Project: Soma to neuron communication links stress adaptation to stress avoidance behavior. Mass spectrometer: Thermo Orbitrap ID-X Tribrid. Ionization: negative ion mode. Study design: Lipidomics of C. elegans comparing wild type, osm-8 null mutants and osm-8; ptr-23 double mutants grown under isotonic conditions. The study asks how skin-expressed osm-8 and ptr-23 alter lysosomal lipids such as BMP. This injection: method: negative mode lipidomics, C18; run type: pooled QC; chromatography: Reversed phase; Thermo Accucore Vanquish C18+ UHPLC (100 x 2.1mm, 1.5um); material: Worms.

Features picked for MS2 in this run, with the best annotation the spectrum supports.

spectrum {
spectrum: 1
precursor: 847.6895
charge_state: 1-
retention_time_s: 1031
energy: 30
168.043, 24 "C4H11NO4P-" | 773.652, 100 "C44H90N2O6P- (C3H6O2 lost)" | 774.658, 8
}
[M+CH3COO]- of SM 40:0;O2, C45H93N2O6P.

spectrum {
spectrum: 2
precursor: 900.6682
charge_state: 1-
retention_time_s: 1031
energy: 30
139.059, 5 | 145.948, 5 | 162.142, 4 | 192.942, 5 | 203.978, 5 | 279.233, 100 "C18H31O2-" | 280.236, 5 | 281.249, 10 "C18H33O2-" | 295.264, 33 "C19H35O2-" | 308.947, 4 |
323.296, 26 "C21H39O2-" | 339.327, 42 "C22H43O2-" | 826.637, 41 | 827.632, 5
}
Fragments are those of a phosphatidylcholine. Mass fits PC 40:2, C48H92NO8P, as [M+CH3COO]-.

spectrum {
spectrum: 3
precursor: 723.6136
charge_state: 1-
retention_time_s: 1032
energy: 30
551.541, 7 "C36H71O3-" | 663.594, 24 "C42H79O5- (C2H4O2 lost)" | 681.604, 100 "C42H81O6- (C2H2O lost)" | 682.607, 11 | 723.614, 90 "C44H83O7- (precursor)"
}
Composition C44H83O7-; not identified further.

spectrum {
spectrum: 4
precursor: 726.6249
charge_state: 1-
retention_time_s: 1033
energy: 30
103.004, 20 "C3H3O4-" | 103.040, 43 "C4H7O3-" | 255.233, 52 "C16H31O2-" | 279.233, 9 "C18H31O2-" | 283.265, 54 "C18H35O2-" | 622.576, 9 | 665.598, 6 | 666.607, 27 | 683.609, 14 | 684.614, 100 "C41H82NO6- (C2H2O lost)" |
726.623, 95 "C43H84NO7- (precursor)"
}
Tentative composition C43H84NO7-. Another ion of the same compound would help confirm this.

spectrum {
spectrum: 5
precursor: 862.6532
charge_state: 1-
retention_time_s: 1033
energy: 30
195.140, 11 | 239.093, 33 "C12H15O5-" | 239.128, 18 | 241.216, 20 | 269.249, 100 "C17H33O2-" | 283.265, 20 "C18H35O2-" | 297.281, 37 | 311.296, 91 "C20H39O2-" | 339.326, 15 | 788.621, 69
}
phosphatidylcholine; PC 17:0_20:0; C45H90NO8P; [M+CH3COO]-.
